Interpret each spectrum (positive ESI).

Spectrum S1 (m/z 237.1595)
HIGH [above 33% of base peak] | 100.1128 [C6H14N+ loss of C7H7NO2], 120.0450 [C7H6NO+ (piece *C(=O)c1ccc(N)cc1)]
MID [8-33%] | 92.0501 [C6H6N+ loss of C7H15NO2], 164.0711 [C9H10NO2+ (piece *CCOC(=O)c1ccc(N)cc1)]
LOW [below 8%] | 121.0495, 165.0763
C13H20N2O2, seen as [M+H]+. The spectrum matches Procaine, CCN(CC)CCOC(=O)c1ccc(N)cc1 (MSI level 2). Observed at 6.6 min.

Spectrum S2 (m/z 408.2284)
HIGH [above 33% of base peak] | 100.1126 [C6H14N+], 263.1756 [C15H23N2O2+ loss of C9H7NO]
MID [8-33%] | 120.0452 [C7H6NO+], 146.0606 [C9H8NO+], 164.0715 [C9H10NO2+], 264.1790
LOW [below 8%] | 118.0660, 190.0864 [C11H12NO2+]
C24H30N3O3+ fits the precursor and fragments; [M+H]+ of C24H29N3O3. Structure not assigned. Observed at 6.6 min.

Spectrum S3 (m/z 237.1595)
HIGH [above 33% of base peak] | 100.1122 [C6H14N+ loss of C7H7NO2], 120.0452 [C7H6NO+ (piece *C(=O)c1ccc(N)cc1)]
MID [8-33%] | 92.0497 [C6H6N+ loss of C7H15NO2], 164.0718 [C9H10NO2+ (piece *CCOC(=O)c1ccc(N)cc1)]
LOW [below 8%] | 93.0510, 101.1166, 110.0606, 121.0479, 163.0857, 237.1602 [C13H21N2O2+ precursor]
Level 2: Procaine | C13H20N2O2 | [M+H]+ | CCN(CC)CCOC(=O)c1ccc(N)cc1. Observed at 6.6 min.

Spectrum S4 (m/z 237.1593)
HIGH [above 33% of base peak] | 100.1125 [C6H14N+ loss of C7H7NO2], 120.0451 [C7H6NO+ (piece *C(=O)c1ccc(N)cc1)]
MID [8-33%] | 92.0499 [C6H6N+ loss of C7H15NO2], 164.0720 [C9H10NO2+ (piece *CCOC(=O)c1ccc(N)cc1)]
LOW [below 8%] | 121.0477
Neutral formula C13H20N2O2 ([M+H]+); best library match Procaine, SMILES CCN(CC)CCOC(=O)c1ccc(N)cc1. Observed at 6.6 min.

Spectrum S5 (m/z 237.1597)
HIGH [above 33% of base peak] | 100.1123 [C6H14N+ loss of C7H7NO2], 120.0445 [C7H6NO+ (piece *C(=O)c1ccc(N)cc1)]
MID [8-33%] | 92.0500 [C6H6N+ loss of C7H15NO2], 164.0708 [C9H10NO2+ (piece *CCOC(=O)c1ccc(N)cc1)]
LOW [below 8%] | 101.1162, 121.0472, 163.0875
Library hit: Procaine; C13H20N2O2; [M+H]+; C(CN(CC)CC)OC(=O)c1ccc(N)cc1. Observed at 6.7 min.

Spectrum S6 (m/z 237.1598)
HIGH [above 33% of base peak] | 100.1121 [C6H14N+ loss of C7H7NO2], 120.0447 [C7H6NO+ (piece *C(=O)c1ccc(N)cc1)], 164.0705 [C9H10NO2+ (piece *CCOC(=O)c1ccc(N)cc1)]
MID [8-33%] | 92.0500 [C6H6N+ loss of C7H15NO2]
LOW [below 8%] | 72.0823, 121.0475, 237.1602 [C13H21N2O2+ precursor]
Level 2: Procaine | C13H20N2O2 | [M+H]+ | O(CCN(CC)CC)C(=O)c1ccc(N)cc1. Observed at 6.7 min.

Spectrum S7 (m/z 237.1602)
HIGH [above 33% of base peak] | 100.1129 [C6H14N+ loss of C7H7NO2], 120.0448 [C7H6NO+ (piece *C(=O)c1ccc(N)cc1)], 164.0704 [C9H10NO2+ (piece *CCOC(=O)c1ccc(N)cc1)]
MID [8-33%] | 92.0497 [C6H6N+ loss of C7H15NO2]
LOW [below 8%] | 110.0611, 121.0464, 237.1611 [C13H21N2O2+ precursor]
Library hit: Procaine; C13H20N2O2; [M+H]+; CCN(CC)CCOC(=O)c1ccc(N)cc1. Observed at 6.7 min.

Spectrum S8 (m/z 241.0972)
HIGH [above 33% of base peak] | 140.0494 [C10H6N+ loss of C4H7NO2], 167.0611 [C11H7N2+ loss of C3H6O2], 211.0868 [C13H11N2O+ loss of CH2O], 223.0875 [C14H11N2O+ loss of H2O], 241.0976 [C14H13N2O2+ precursor]
MID [8-33%] | 169.0757 [C11H9N2+ loss of C3H4O2], 185.0712 [C11H9N2O+ loss of C3H4O], 212.0909, 224.0865
LOW [below 8%] | 115.0555 [C9H7+ loss of C5H6N2O2], 116.0578, 141.0539, 168.0677, 186.0742, 193.0748, 206.0835
C14H13N2O2+; most likely C14H12N2O2 as [M+H]+. No structure assigned. Observed at 6.7 min.
Chance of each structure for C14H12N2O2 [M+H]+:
  3-hydroxy-1-(9H-pyrido[3,4-b]indol-1-yl)propan-1-one, O=C(CCO)c1nccc2c1[nH]c1ccccc12 (in silico) (0.19)
  not listed (0.81)

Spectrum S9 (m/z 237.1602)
HIGH [above 33% of base peak] | 100.1123 [C6H14N+ loss of C7H7NO2], 120.0449 [C7H6NO+ (piece *C(=O)c1ccc(N)cc1)], 164.0708 [C9H10NO2+ (piece *CCOC(=O)c1ccc(N)cc1)]
MID [8-33%] | 92.0502 [C6H6N+ loss of C7H15NO2]
LOW [below 8%] | 110.0602, 121.0481, 165.0733, 220.0752
[M+H]+ of Procaine (C13H20N2O2); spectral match. CCN(CC)CCOC(=O)c1ccc(N)cc1. Observed at 6.7 min.

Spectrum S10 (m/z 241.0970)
HIGH [above 33% of base peak] | 140.0497 [C10H6N+ loss of C4H7NO2], 167.0602 [C11H7N2+ loss of C3H6O2], 211.0866 [C13H11N2O+ loss of CH2O], 223.0866 [C14H11N2O+ loss of H2O], 241.0972 [C14H13N2O2+ precursor]
MID [8-33%] | 115.0549 [C9H7+ loss of C5H6N2O2], 169.0767 [C11H9N2+ loss of C3H4O2], 185.0706 [C11H9N2O+ loss of C3H4O], 193.0742, 212.0911
LOW [below 8%] | 141.0533, 168.0655, 183.0577, 206.0820, 224.0901
C14H13N2O2+; most likely C14H12N2O2 as [M+H]+. No structure assigned. Observed at 6.7 min.
Chance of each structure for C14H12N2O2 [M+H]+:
  3-hydroxy-1-(9H-pyrido[3,4-b]indol-1-yl)propan-1-one, O=C(CCO)c1nccc2c1[nH]c1ccccc12 (in silico) (0.19)
  not listed (0.81)

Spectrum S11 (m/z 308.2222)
HIGH [above 33% of base peak] | 308.2225 [C18H30NO3+ precursor]
MID [8-33%] | 122.0610 [C7H8NO+ loss of C11H22O2], 123.0680 [C7H9NO+•], 136.0760 [C8H10NO+ loss of C10H20O2]
LOW [below 8%] | 94.0645 [C6H8N+], 94.0762, 137.0831 [C8H11NO+•], 172.9977, 178.1239 [C11H16NO+ loss of C7H14O2], 179.1317 [C11H17NO+•], 192.1387 [C12H18NO+ loss of C6H12O2], 290.2153
C18H30NO3+; most likely C18H29NO3 as [M+H]+. No structure assigned. Observed at 6.7 min.
Chance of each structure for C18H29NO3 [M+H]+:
  1-hydroxy-12-(5-hydroxy-6-methylpyridin-2-yl)dodecan-6-one, Cc1nc(CCCCCCC(=O)CCCCCO)ccc1O (0.25)
  Cc1ccc(O)c(CCCCCCCCCCCC(=O)O)n1 (in silico) (0.05)
  not listed (0.70)

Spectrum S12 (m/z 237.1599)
HIGH [above 33% of base peak] | 100.1119 [C6H14N+ loss of C7H7NO2], 120.0443 [C7H6NO+ (piece *C(=O)c1ccc(N)cc1)], 164.0702 [C9H10NO2+ (piece *CCOC(=O)c1ccc(N)cc1)]
MID [8-33%] | 92.0499 [C6H6N+ loss of C7H15NO2]
LOW [below 8%] | 65.0377, 121.0477, 165.0716, 181.0762, 182.0840, 237.1609 [C13H21N2O2+ precursor]
Procaine, C13H20N2O2, [M+H]+, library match (level 2). SMILES CCN(CC)CCOC(=O)c1ccc(N)cc1. Observed at 6.7 min.

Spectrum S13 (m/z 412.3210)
HIGH [above 33% of base peak] | 412.3216 [C27H42NO2+ precursor]
MID [8-33%] | 98.0972 [C6H12N+]
LOW [below 8%] | 81.0709 [C6H9+], 100.1118 [C6H14N+], 133.1012 [C10H13+], 158.0653, 267.1764 [C19H23O+ loss of C8H19NO]
Ion formula C27H42NO2+; adduct and structure open. Observed at 6.7 min.

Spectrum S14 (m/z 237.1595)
HIGH [above 33% of base peak] | 100.1127 [C6H14N+ loss of C7H7NO2], 120.0449 [C7H6NO+ loss of C6H15NO], 164.0710 [C9H10NO2+ loss of C4H11N], 182.0849
MID [8-33%] | 92.0499 [C6H6N+ loss of C7H15NO2], 181.0774
LOW [below 8%] | 72.0817 [C4H10N+ loss of C9H11NO2], 101.1168, 151.0369, 154.0667, 155.0717, 163.0878, 165.0743, 193.0961, 195.0969
Level 3: C13H20N2O2 | [M+H]+ | Procaine or isomer | CCN(CC)CCOC(=O)c1ccc(N)cc1. Observed at 6.8 min.

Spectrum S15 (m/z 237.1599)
HIGH [above 33% of base peak] | 100.1125 [C6H14N+ loss of C7H7NO2], 120.0449 [C7H6NO+ (piece *C(=O)c1ccc(N)cc1)], 164.0713 [C9H10NO2+ (piece *CCOC(=O)c1ccc(N)cc1)], 182.0836
MID [8-33%] | 92.0498 [C6H6N+ loss of C7H15NO2]
LOW [below 8%] | 72.0825, 101.1171, 121.0482, 154.0676, 163.0849, 181.0758, 237.1605 [C13H21N2O2+ precursor]
C13H20N2O2, seen as [M+H]+. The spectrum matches Procaine, CCN(CC)CCOC(=O)c1ccc(N)cc1 (MSI level 2). Observed at 6.8 min.

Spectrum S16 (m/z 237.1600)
HIGH [above 33% of base peak] | 100.1129 [C6H14N+ loss of C7H7NO2], 120.0452 [C7H6NO+ (piece *C(=O)c1ccc(N)cc1)], 164.0719 [C9H10NO2+ (piece *CCOC(=O)c1ccc(N)cc1)]
MID [8-33%] | 92.0502 [C6H6N+ loss of C7H15NO2], 182.0845
LOW [below 8%] | 101.1149, 121.0481, 130.1577, 151.0403
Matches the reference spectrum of Procaine. Formula C13H20N2O2, ion [M+H]+, structure CCN(CC)CCOC(=O)c1ccc(N)cc1. Observed at 6.8 min.

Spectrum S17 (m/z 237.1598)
HIGH [above 33% of base peak] | 100.1124 [C6H14N+ loss of C7H7NO2], 120.0447 [C7H6NO+ (piece *C(=O)c1ccc(N)cc1)], 164.0706 [C9H10NO2+ (piece *CCOC(=O)c1ccc(N)cc1)]
MID [8-33%] | 92.0504 [C6H6N+ loss of C7H15NO2], 101.1166
LOW [below 8%] | 44.0500, 72.0823, 110.0620, 121.0488, 130.1592, 151.0400, 165.0759, 182.0803, 213.9224
Putatively Procaine (C13H20N2O2, [M+H]+): CCN(CC)CCOC(=O)c1ccc(N)cc1. Observed at 6.8 min.

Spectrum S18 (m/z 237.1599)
HIGH [above 33% of base peak] | 100.1126 [C6H14N+ loss of C7H7NO2], 120.0448 [C7H6NO+ (piece *C(=O)c1ccc(N)cc1)], 164.0703 [C9H10NO2+ (piece *CCOC(=O)c1ccc(N)cc1)]
MID [8-33%] | 92.0487
LOW [below 8%] | 110.0608 [C6H8NO+ loss of C7H13NO], 121.0490, 219.1506, 237.1595 [C13H21N2O2+ precursor]
[M+H]+, C13H20N2O2, CCN(CC)CCOC(=O)c1ccc(N)cc1, Procaine [level 2]. Observed at 6.8 min.

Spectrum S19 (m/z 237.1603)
HIGH [above 33% of base peak] | 100.1123 [C6H14N+ loss of C7H7NO2], 120.0446 [C7H6NO+ (piece *C(=O)c1ccc(N)cc1)], 164.0697
MID [8-33%] | 92.0499 [C6H6N+ loss of C7H15NO2]
LOW [below 8%] | 101.1154, 121.0483, 163.0864, 219.1490
Neutral formula C13H20N2O2 ([M+H]+); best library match Procaine, SMILES CCN(CC)CCOC(=O)c1ccc(N)cc1. Observed at 6.9 min.

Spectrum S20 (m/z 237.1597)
HIGH [above 33% of base peak] | 100.1125 [C6H14N+ loss of C7H7NO2], 120.0451 [C7H6NO+ (piece *C(=O)c1ccc(N)cc1)], 164.0707 [C9H10NO2+ (piece *CCOC(=O)c1ccc(N)cc1)]
MID [8-33%] | 92.0499 [C6H6N+ loss of C7H15NO2], 110.0600 [C6H8NO+ loss of C7H13NO]
LOW [below 8%] | 65.0386 [C5H5+ loss of C8H16N2O2], 72.0808 [C4H10N+ (piece *N(CC)CC)], 121.0492
Putatively Procaine (C13H20N2O2, [M+H]+): CCN(CC)CCOC(=O)c1ccc(N)cc1. Observed at 6.9 min.

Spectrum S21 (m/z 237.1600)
HIGH [above 33% of base peak] | 100.1126 [C6H14N+ loss of C7H7NO2], 120.0444 [C7H6NO+ (piece *C(=O)c1ccc(N)cc1)], 164.0707 [C9H10NO2+ (piece *CCOC(=O)c1ccc(N)cc1)]
MID [8-33%] | 92.0504 [C6H6N+ loss of C7H15NO2]
LOW [below 8%] | 101.1155, 121.0471, 163.0878, 165.0742, 237.1627 [C13H21N2O2+ precursor]
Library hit: Procaine; C13H20N2O2; [M+H]+; CCN(CC)CCOC(=O)c1ccc(N)cc1. Observed at 6.9 min.

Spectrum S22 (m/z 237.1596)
HIGH [above 33% of base peak] | 100.1121 [C6H14N+ loss of C7H7NO2], 120.0452 [C7H6NO+ (piece *C(=O)c1ccc(N)cc1)], 164.0708 [C9H10NO2+ (piece *CCOC(=O)c1ccc(N)cc1)]
MID [8-33%] | 92.0511
LOW [below 8%] | 72.0798, 110.0626, 121.0484
Putatively Procaine (C13H20N2O2, [M+H]+): CCN(CC)CCOC(=O)c1ccc(N)cc1. Observed at 6.9 min.

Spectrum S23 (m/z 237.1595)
HIGH [above 33% of base peak] | 100.1125 [C6H14N+ loss of C7H7NO2], 120.0453 [C7H6NO+ (piece *C(=O)c1ccc(N)cc1)], 164.0712 [C9H10NO2+ (piece *CCOC(=O)c1ccc(N)cc1)]
MID [8-33%] | 92.0497 [C6H6N+ loss of C7H15NO2]
LOW [below 8%] | 44.0507, 91.0560, 101.1176, 121.0499
Neutral formula C13H20N2O2 ([M+H]+); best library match Procaine, SMILES CCN(CC)CCOC(=O)c1ccc(N)cc1. Observed at 6.9 min.

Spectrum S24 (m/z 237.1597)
HIGH [above 33% of base peak] | 100.1122 [C6H14N+ loss of C7H7NO2], 120.0449 [C7H6NO+ (piece *C(=O)c1ccc(N)cc1)], 164.0709 [C9H10NO2+ (piece *CCOC(=O)c1ccc(N)cc1)]
MID [8-33%] | 92.0505 [C6H6N+ loss of C7H15NO2]
LOW [below 8%] | 121.0480, 163.0858, 165.0723
[M+H]+, C13H20N2O2, CCN(CC)CCOC(=O)c1ccc(N)cc1, Procaine [level 2]. Observed at 6.9 min.

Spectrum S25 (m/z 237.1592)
HIGH [above 33% of base peak] | 100.1125 [C6H14N+ loss of C7H7NO2], 120.0449 [C7H6NO+ (piece *C(=O)c1ccc(N)cc1)]
MID [8-33%] | 92.0505 [C6H6N+ loss of C7H15NO2], 164.0719 [C9H10NO2+ (piece *CCOC(=O)c1ccc(N)cc1)]
LOW [below 8%] | 101.1157, 110.0606, 121.0482, 121.0655
[M+H]+ of Procaine (C13H20N2O2); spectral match. CCN(CC)CCOC(=O)c1ccc(N)cc1. Observed at 6.9 min.

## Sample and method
Mass spectrometer: ESI-qQTOF Impact II
Extract: ethyl acetate crude extract
Medium: A1
Run type: medium control
Method: positive mode UPLC-MS/MS
Data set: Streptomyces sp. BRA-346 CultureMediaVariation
Keywords: Marine Bacteria, Epoxyketone peptides, Proteasome inhibitors, Lipopeptides, Metabolomics, NP3_MS_Workflow
Repository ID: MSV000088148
